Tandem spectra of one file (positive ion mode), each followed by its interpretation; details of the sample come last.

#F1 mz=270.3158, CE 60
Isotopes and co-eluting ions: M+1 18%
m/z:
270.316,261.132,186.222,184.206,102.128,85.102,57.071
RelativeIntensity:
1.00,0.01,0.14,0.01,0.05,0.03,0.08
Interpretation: Composition C18H40N+; not identified further. RT = 8.2 min

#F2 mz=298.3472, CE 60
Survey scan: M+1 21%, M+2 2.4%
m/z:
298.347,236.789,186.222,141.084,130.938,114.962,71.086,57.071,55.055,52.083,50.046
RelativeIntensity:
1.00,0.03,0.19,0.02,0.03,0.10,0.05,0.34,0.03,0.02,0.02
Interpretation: Composition C20H44N+; not identified further. RT = 8.2 min

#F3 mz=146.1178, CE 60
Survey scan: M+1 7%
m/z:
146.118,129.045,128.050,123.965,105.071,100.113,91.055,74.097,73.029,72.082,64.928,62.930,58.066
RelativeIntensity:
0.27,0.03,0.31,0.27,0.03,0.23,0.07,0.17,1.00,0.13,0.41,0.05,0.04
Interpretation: Composition C7H16NO2+; not identified further. RT = 8.2 min

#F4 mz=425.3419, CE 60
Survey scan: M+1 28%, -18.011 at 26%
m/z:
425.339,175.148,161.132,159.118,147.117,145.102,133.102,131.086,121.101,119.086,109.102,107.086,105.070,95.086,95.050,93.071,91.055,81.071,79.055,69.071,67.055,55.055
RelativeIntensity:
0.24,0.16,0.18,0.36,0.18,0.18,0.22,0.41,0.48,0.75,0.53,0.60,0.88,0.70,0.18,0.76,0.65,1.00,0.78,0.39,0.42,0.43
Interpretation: Composition C29H45O2+; not identified further. RT = 8.3 min

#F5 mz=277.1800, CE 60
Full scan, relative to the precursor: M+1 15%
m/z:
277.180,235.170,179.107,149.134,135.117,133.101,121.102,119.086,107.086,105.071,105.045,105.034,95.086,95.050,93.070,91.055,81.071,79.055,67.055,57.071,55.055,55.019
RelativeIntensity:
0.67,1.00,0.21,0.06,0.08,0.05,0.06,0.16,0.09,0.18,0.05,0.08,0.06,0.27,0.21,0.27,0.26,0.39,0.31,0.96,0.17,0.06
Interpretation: Composition C17H25O3+; not identified further. RT = 8.3 min

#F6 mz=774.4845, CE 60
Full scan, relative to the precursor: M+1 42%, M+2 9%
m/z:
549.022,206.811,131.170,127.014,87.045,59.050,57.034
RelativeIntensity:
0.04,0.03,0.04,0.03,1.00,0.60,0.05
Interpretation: No confident match or formula. RT = 8.3 min

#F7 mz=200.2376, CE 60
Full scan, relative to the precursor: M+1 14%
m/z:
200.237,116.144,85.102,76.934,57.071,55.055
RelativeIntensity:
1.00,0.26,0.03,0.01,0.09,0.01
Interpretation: Composition C13H30N+; not identified further. RT = 8.4 min

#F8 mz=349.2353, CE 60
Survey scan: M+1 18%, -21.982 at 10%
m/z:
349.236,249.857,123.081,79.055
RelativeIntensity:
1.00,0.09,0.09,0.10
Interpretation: Composition C19H34NaO4+; not identified further. Another ion of the same compound would help confirm this. RT = 8.4 min

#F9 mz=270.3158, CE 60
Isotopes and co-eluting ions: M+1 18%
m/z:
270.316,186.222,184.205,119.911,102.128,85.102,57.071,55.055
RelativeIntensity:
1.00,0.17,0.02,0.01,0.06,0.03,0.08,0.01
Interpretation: Composition C18H40N+; not identified further. Likely class: Organonitrogen compounds. RT = 8.4 min

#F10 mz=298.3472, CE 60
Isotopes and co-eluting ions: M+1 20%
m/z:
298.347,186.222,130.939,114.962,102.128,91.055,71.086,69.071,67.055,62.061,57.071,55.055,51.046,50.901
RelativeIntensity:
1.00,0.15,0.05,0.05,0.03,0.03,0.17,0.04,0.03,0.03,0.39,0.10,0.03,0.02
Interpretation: Composition C20H44N+; not identified further. RT = 8.4 min

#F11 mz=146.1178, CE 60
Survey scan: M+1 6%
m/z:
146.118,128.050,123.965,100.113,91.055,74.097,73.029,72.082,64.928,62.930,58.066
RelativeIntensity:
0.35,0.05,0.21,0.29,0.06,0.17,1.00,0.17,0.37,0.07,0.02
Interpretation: Composition C7H16NO2+; not identified further. RT = 8.5 min

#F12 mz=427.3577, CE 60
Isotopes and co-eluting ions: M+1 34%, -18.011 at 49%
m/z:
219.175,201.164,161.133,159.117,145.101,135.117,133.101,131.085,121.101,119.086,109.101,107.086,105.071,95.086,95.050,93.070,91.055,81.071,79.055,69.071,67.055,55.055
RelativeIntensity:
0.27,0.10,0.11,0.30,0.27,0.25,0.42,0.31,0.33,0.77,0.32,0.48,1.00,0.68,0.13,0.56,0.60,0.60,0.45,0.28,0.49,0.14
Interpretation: Composition C29H47O2+; not identified further. RT = 8.5 min

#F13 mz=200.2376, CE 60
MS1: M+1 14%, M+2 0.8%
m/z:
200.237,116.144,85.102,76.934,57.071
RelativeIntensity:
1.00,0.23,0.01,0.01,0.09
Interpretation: Composition C13H30N+; not identified further. Likely class: Organonitrogen compounds. RT = 8.6 min

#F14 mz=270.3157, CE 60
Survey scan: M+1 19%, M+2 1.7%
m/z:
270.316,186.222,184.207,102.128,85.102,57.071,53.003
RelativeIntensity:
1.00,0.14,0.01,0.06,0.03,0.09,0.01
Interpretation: Composition C18H40N+; not identified further. Likely class: Organonitrogen compounds. RT = 8.6 min

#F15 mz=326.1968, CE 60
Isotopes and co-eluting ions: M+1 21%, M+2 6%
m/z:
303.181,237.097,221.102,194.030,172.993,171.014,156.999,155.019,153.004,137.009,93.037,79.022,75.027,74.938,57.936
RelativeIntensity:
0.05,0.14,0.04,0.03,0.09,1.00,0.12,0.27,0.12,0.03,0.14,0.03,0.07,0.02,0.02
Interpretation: Unknown. RT = 8.6 min

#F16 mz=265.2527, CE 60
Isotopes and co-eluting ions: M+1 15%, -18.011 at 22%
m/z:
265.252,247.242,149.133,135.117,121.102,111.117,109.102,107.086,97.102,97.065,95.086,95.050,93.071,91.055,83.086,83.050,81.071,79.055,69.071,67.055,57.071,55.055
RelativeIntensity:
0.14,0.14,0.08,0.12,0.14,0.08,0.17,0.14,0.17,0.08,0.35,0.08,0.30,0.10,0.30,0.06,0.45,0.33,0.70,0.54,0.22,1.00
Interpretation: Lipid FA 18:1 (C18H34O2, [M+H-H2O]+), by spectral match. The chain is known only by its carbons and double bonds. RT = 8.6 min

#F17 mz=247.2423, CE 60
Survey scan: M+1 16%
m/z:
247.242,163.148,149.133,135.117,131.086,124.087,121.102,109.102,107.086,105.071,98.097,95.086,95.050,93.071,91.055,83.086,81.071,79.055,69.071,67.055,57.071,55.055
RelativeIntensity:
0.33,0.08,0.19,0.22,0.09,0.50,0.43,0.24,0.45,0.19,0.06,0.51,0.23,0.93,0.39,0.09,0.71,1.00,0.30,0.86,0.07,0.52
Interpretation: Composition C18H31+; not identified further. RT = 8.7 min.
Possible structures (probability): octadeca-3,6,9,12-tetraene, CCC=CCC=CCC=CCC=CCCCCC as [M+H]+, p=0.19; octadeca-7,9,12-trien-6-ol, CCCCCC=CCC=CC=CC(O)CCCCC as [M+H-H2O]+, p=0.07; none of these, p=0.74

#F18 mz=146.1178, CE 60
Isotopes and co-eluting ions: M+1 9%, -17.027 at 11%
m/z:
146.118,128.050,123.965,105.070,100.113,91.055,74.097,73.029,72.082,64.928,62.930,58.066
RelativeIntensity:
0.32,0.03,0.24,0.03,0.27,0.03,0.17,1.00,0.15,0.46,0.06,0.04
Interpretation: Composition C7H16NO2+; not identified further. RT = 8.7 min

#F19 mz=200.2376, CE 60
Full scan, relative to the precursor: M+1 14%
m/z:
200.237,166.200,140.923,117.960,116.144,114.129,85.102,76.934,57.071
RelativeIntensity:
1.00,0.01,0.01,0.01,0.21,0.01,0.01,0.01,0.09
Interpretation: Composition C13H30N+; not identified further. RT = 8.7 min

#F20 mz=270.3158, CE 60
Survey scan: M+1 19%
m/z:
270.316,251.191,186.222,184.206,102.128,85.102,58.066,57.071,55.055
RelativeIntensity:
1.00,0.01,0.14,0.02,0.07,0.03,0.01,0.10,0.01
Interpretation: Composition C18H40N+; not identified further. RT = 8.8 min

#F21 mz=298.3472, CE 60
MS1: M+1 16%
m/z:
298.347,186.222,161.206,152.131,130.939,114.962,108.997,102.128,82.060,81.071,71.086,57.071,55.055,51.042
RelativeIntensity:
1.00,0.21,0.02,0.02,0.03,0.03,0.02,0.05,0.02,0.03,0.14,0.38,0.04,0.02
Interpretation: Composition C20H44N+; not identified further. RT = 8.8 min

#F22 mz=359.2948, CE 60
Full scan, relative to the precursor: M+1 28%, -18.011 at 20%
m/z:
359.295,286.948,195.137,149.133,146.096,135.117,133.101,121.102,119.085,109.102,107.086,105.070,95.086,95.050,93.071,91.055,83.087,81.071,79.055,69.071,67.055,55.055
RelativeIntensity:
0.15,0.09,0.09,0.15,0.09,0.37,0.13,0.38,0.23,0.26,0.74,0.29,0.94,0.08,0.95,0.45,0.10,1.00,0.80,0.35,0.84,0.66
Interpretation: Composition C24H39O2+; not identified further. RT = 8.8 min

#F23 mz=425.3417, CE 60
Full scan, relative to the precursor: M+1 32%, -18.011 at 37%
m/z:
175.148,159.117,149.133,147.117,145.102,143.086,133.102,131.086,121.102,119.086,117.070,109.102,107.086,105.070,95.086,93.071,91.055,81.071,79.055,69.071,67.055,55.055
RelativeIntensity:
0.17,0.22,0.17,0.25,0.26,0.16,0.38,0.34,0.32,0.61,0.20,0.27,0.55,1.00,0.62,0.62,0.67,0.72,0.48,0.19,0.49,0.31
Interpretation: Composition C29H45O2+; not identified further. RT = 8.9 min

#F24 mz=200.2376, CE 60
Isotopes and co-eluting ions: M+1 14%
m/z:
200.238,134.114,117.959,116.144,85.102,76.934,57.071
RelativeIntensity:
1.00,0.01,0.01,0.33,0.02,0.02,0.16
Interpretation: Composition C13H30N+; not identified further. RT = 8.9 min

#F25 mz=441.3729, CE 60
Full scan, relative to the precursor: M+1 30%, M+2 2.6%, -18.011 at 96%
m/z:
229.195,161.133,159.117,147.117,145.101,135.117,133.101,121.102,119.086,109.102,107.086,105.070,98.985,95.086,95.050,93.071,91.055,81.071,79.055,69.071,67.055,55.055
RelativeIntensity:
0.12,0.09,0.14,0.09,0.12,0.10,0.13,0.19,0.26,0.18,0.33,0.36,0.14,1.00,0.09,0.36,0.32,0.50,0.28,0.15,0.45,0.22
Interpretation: Composition C30H49O2+; not identified further. RT = 8.9 min

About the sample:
Organism or sample type: Rattus norvegicus
Acquired on: Thermo Q Exactive Orbitrap
Sample metadata: health: healthy control; material: feces; treatment: normal saline (control); sample source: normal saline; duration: 2 weeks
Title: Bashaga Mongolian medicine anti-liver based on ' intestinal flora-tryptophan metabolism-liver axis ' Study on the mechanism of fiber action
